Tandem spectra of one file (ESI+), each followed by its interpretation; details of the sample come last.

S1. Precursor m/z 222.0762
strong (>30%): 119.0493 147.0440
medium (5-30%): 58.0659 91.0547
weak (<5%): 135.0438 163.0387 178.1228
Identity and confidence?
Ion formula C11H12NO4+; adduct and structure open. Eluted at 2.7 min.
Assigned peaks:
  147.0440 = C9H7O2+
  135.0438 = C8H7O2+
  119.0493 = C8H7O+
  91.0547 = C7H7+
  58.0659 = C3H8N+

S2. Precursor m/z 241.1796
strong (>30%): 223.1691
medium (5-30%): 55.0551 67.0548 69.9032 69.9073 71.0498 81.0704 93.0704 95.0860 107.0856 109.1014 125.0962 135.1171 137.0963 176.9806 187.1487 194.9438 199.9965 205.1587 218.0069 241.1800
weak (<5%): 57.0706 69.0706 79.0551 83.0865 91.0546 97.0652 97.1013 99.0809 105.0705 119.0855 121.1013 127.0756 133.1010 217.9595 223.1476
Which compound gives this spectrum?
C14H25O3+; most likely C14H24O3 as [M+H]+. No structure assigned. Eluted at 4.4 min.
Assigned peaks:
  241.1800 = C14H25O3+ (precursor)
  223.1691 = C14H23O2+
  205.1587 = C14H21O+
  187.1487 = C14H19+
  137.0963 = C9H13O+
  135.1171 = C10H15+
  125.0962 = C8H13O+
  121.1013 = C9H13+
  109.1014 = C8H13+
  107.0856 = C8H11+
  95.0860 = C7H11+
  93.0704 = C7H9+
  81.0704 = C6H9+
  71.0498 = C4H7O+
  67.0548 = C5H7+
  57.0706 = C4H9+
  55.0551 = C4H7+

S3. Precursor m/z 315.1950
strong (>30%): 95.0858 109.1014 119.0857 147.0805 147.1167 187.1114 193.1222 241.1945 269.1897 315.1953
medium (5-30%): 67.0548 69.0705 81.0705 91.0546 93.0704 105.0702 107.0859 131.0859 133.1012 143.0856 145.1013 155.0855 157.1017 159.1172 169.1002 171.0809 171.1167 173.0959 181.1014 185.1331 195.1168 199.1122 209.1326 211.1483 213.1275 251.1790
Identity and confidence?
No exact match. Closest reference: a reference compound, C=C1CCC2C(C)(C(=O)O)CCCC2(C)C1CCC(=CCO)CO ([M+H-H2O]+ 319.2268), shifted by -4.0313 (-H4). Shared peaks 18, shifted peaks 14. Ion formula C20H27O3+. Treat the relationship as a lead only. Eluted at 4.6 min.
Assigned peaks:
  315.1953 = C20H27O3+ (precursor)
  269.1897 = C19H25O+
  211.1483 = C16H19+
  209.1326 = C16H17+
  195.1168 = C15H15+
  193.1222 = C12H17O2+
  187.1114 = C13H15O+
  185.1331 = C14H17+
  181.1014 = C14H13+
  173.0959 = C12H13O+
  171.1167 = C13H15+
  159.1172 = C12H15+
  157.1017 = C12H13+
  155.0855 = C12H11+
  147.1167 = C11H15+
  147.0805 = C10H11O+
  145.1013 = C11H13+
  143.0856 = C11H11+
  133.1012 = C10H13+
  131.0859 = C10H11+
  119.0857 = C9H11+
  109.1014 = C8H13+
  107.0859 = C8H11+
  105.0702 = C8H9+
  95.0858 = C7H11+
  93.0704 = C7H9+
  91.0546 = C7H7+
  81.0705 = C6H9+

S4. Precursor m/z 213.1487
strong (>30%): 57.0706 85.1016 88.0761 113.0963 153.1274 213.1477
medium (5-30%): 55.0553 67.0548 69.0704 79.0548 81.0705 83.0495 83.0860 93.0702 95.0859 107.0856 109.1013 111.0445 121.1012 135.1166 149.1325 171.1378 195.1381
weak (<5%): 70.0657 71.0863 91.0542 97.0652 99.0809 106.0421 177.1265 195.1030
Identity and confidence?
Ion formula C12H21O3+; adduct and structure open. Eluted at 4.7 min.
Assigned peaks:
  213.1477 = C12H21O3+ (precursor)
  195.1381 = C12H19O2+
  171.1378 = C10H19O2+
  153.1274 = C10H17O+
  149.1325 = C11H17+
  135.1166 = C10H15+
  121.1012 = C9H13+
  113.0963 = C7H13O+
  111.0445 = C6H7O2+
  109.1013 = C8H13+
  107.0856 = C8H11+
  99.0809 = C6H11O+
  97.0652 = C6H9O+
  95.0859 = C7H11+
  93.0702 = C7H9+
  85.1016 = C6H13+
  83.0860 = C6H11+
  83.0495 = C5H7O+
  81.0705 = C6H9+
  79.0548 = C6H7+
  69.0704 = C5H9+
  67.0548 = C5H7+
  57.0706 = C4H9+
  55.0553 = C4H7+

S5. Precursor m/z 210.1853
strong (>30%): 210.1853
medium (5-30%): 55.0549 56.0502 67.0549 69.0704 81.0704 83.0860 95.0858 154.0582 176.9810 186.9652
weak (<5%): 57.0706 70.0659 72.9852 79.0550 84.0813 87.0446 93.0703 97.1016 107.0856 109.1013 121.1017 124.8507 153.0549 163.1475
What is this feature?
Ion formula C13H24NO+; adduct and structure open. Eluted at 5.0 min.
Ranked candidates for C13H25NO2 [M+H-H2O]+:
  13-aminotridec-8-enoic acid, NCCCCC=CCCCCCCC(=O)O, p=34%
  not listed, p=66%
Assigned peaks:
  210.1853 = C13H24NO+ (precursor)
  121.1017 = C9H13+
  109.1013 = C8H13+
  107.0856 = C8H11+
  97.1016 = C7H13+
  95.0858 = C7H11+
  93.0703 = C7H9+
  84.0813 = C5H10N+
  83.0860 = C6H11+
  81.0704 = C6H9+
  79.0550 = C6H7+
  70.0659 = C4H8N+
  69.0704 = C5H9+
  67.0549 = C5H7+
  57.0706 = C4H9+
  56.0502 = C3H6N+
  55.0549 = C4H7+

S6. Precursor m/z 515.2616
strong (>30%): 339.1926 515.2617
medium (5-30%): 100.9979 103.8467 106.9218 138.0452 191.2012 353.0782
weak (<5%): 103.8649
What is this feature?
C27H40NaO8+; most likely C27H40O8 as [M+Na]+. No structure assigned. Likely class: Benzene and substituted derivatives. This ion alone may not settle the call. Eluted at 5.0 min.
Assigned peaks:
  515.2617 = C27H40NaO8+ (precursor)
  339.1926 = C20H28NaO3+

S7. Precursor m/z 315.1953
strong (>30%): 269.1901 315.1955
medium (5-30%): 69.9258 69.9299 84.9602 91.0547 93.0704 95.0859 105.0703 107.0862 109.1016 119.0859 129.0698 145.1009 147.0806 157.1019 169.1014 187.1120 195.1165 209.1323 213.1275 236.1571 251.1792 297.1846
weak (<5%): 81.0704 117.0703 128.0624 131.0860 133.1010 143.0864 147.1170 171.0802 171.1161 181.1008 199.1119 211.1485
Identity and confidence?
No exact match. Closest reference: 7-hydroxy-1,4a-dimethyl-9-oxo-7-propan-2-yl-2,3,4,4b,5,6,10,10a-octahydrophenanthrene-1-carboxylic acid, CC(C)C1(O)C=C2C(=O)CC3C(C)(C(=O)O)CCCC3(C)C2CC1 ([M+H-H2O]+ 317.2111), shifted by -2.0157 (-H2). 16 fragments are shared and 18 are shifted. That gives C20H27O3+. Treat the relationship as a lead only. Eluted at 5.1 min.
Assigned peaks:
  315.1955 = C20H27O3+ (precursor)
  297.1846 = C20H25O2+
  269.1901 = C19H25O+
  251.1792 = C19H23+
  213.1275 = C15H17O+
  211.1485 = C16H19+
  209.1323 = C16H17+
  199.1119 = C14H15O+
  195.1165 = C15H15+
  187.1120 = C13H15O+
  181.1008 = C14H13+
  171.0802 = C12H11O+
  169.1014 = C13H13+
  157.1019 = C12H13+
  147.1170 = C11H15+
  147.0806 = C10H11O+
  145.1009 = C11H13+
  143.0864 = C11H11+
  133.1010 = C10H13+
  131.0860 = C10H11+
  129.0698 = C10H9+
  119.0859 = C9H11+
  117.0703 = C9H9+
  109.1016 = C8H13+
  107.0862 = C8H11+
  105.0703 = C8H9+
  95.0859 = C7H11+
  93.0704 = C7H9+
  91.0547 = C7H7+
  81.0704 = C6H9+

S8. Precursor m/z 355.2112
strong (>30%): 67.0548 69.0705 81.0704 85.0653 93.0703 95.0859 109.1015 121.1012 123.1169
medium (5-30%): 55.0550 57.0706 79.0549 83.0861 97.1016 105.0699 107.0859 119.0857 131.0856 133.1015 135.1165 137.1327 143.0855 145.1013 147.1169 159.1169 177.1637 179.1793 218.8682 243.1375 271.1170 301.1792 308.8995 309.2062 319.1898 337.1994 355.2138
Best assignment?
Ion formula C19H31O6+; adduct and structure open. Eluted at 5.4 min.
Assigned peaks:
  355.2138 = C19H31O6+ (precursor)
  309.2062 = C18H29O4+
  179.1793 = C13H23+
  177.1637 = C13H21+
  159.1169 = C12H15+
  147.1169 = C11H15+
  145.1013 = C11H13+
  143.0855 = C11H11+
  137.1327 = C10H17+
  135.1165 = C10H15+
  133.1015 = C10H13+
  131.0856 = C10H11+
  123.1169 = C9H15+
  121.1012 = C9H13+
  119.0857 = C9H11+
  109.1015 = C8H13+
  107.0859 = C8H11+
  105.0699 = C8H9+
  97.1016 = C7H13+
  95.0859 = C7H11+
  93.0703 = C7H9+
  85.0653 = C5H9O+
  83.0861 = C6H11+
  81.0704 = C6H9+
  79.0549 = C6H7+
  69.0705 = C5H9+
  67.0548 = C5H7+
  57.0706 = C4H9+
  55.0550 = C4H7+

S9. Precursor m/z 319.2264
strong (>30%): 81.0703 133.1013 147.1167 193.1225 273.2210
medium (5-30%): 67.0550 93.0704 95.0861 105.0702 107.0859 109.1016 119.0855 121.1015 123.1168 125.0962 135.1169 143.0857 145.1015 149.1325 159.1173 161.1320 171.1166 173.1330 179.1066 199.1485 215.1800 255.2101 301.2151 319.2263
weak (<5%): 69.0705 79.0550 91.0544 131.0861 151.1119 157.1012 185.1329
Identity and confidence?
Ion formula C20H31O3+; adduct and structure open. Likely class: Prenol lipids. Eluted at 5.5 min.
Assigned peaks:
  319.2263 = C20H31O3+ (precursor)
  273.2210 = C19H29O+
  215.1800 = C16H23+
  199.1485 = C15H19+
  193.1225 = C12H17O2+
  185.1329 = C14H17+
  179.1066 = C11H15O2+
  173.1330 = C13H17+
  171.1166 = C13H15+
  161.1320 = C12H17+
  159.1173 = C12H15+
  157.1012 = C12H13+
  149.1325 = C11H17+
  147.1167 = C11H15+
  145.1015 = C11H13+
  143.0857 = C11H11+
  135.1169 = C10H15+
  133.1013 = C10H13+
  125.0962 = C8H13O+
  123.1168 = C9H15+
  121.1015 = C9H13+
  119.0855 = C9H11+
  109.1016 = C8H13+
  107.0859 = C8H11+
  105.0702 = C8H9+
  95.0861 = C7H11+
  93.0704 = C7H9+
  81.0703 = C6H9+
  79.0550 = C6H7+
  69.0705 = C5H9+
  67.0550 = C5H7+

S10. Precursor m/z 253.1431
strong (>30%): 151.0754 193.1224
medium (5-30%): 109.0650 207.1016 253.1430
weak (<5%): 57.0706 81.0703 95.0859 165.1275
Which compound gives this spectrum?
C14H21O4+; most likely C14H20O4 as [M+H]+. No structure assigned. Eluted at 5.6 min.
Assigned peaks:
  253.1430 = C14H21O4+ (precursor)
  207.1016 = C12H15O3+
  193.1224 = C12H17O2+
  165.1275 = C11H17O+
  151.0754 = C9H11O2+
  109.0650 = C7H9O+

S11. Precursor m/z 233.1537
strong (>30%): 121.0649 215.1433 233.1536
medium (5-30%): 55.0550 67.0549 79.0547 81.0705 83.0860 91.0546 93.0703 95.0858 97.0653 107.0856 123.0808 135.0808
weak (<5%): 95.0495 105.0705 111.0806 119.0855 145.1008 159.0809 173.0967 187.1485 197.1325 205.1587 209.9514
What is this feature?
Ion formula C15H21O2+; adduct and structure open. Eluted at 5.6 min.
Assigned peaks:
  233.1536 = C15H21O2+ (precursor)
  215.1433 = C15H19O+
  135.0808 = C9H11O+
  123.0808 = C8H11O+
  121.0649 = C8H9O+
  107.0856 = C8H11+
  97.0653 = C6H9O+
  95.0858 = C7H11+
  93.0703 = C7H9+
  91.0546 = C7H7+
  83.0860 = C6H11+
  81.0705 = C6H9+
  79.0547 = C6H7+
  67.0549 = C5H7+
  55.0550 = C4H7+

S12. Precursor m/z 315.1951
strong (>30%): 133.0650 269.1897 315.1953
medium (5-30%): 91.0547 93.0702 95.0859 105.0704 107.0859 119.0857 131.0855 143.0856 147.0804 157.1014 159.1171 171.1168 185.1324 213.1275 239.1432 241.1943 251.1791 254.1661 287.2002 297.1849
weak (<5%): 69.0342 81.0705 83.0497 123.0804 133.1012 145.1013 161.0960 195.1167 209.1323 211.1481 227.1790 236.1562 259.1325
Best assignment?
Level 3: related to the [M+H-H2O]+ ion of 7-hydroxy-1,4a-dimethyl-9-oxo-7-propan-2-yl-2,3,4,4b,5,6,10,10a-octahydrophenanthrene-1-carboxylic acid, CC(C)C1(O)C=C2C(=O)CC3C(C)(C(=O)O)CCCC3(C)C2CC1, with -H2 (-2.0157 Da). (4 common, 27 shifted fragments) Ion formula C20H27O3+. The link is tentative. Eluted at 5.7 min.
Assigned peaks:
  315.1953 = C20H27O3+ (precursor)
  297.1849 = C20H25O2+
  269.1897 = C19H25O+
  259.1325 = C16H19O3+
  251.1791 = C19H23+
  213.1275 = C15H17O+
  211.1481 = C16H19+
  209.1323 = C16H17+
  195.1167 = C15H15+
  185.1324 = C14H17+
  171.1168 = C13H15+
  161.0960 = C11H13O+
  159.1171 = C12H15+
  157.1014 = C12H13+
  147.0804 = C10H11O+
  145.1013 = C11H13+
  143.0856 = C11H11+
  133.1012 = C10H13+
  133.0650 = C9H9O+
  131.0855 = C10H11+
  123.0804 = C8H11O+
  119.0857 = C9H11+
  107.0859 = C8H11+
  105.0704 = C8H9+
  95.0859 = C7H11+
  93.0702 = C7H9+
  91.0547 = C7H7+
  81.0705 = C6H9+

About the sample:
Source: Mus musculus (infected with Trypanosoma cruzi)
Acquired on: Q Exactive
Health: acute Chagas disease
Latitude and longitude as deposited: 35.19 N, 97.44 W
Material: blood plasma
Extract: methanol (100%)
Method: polar C18, positive mode, Q Exactive
Treatment: untreated
Data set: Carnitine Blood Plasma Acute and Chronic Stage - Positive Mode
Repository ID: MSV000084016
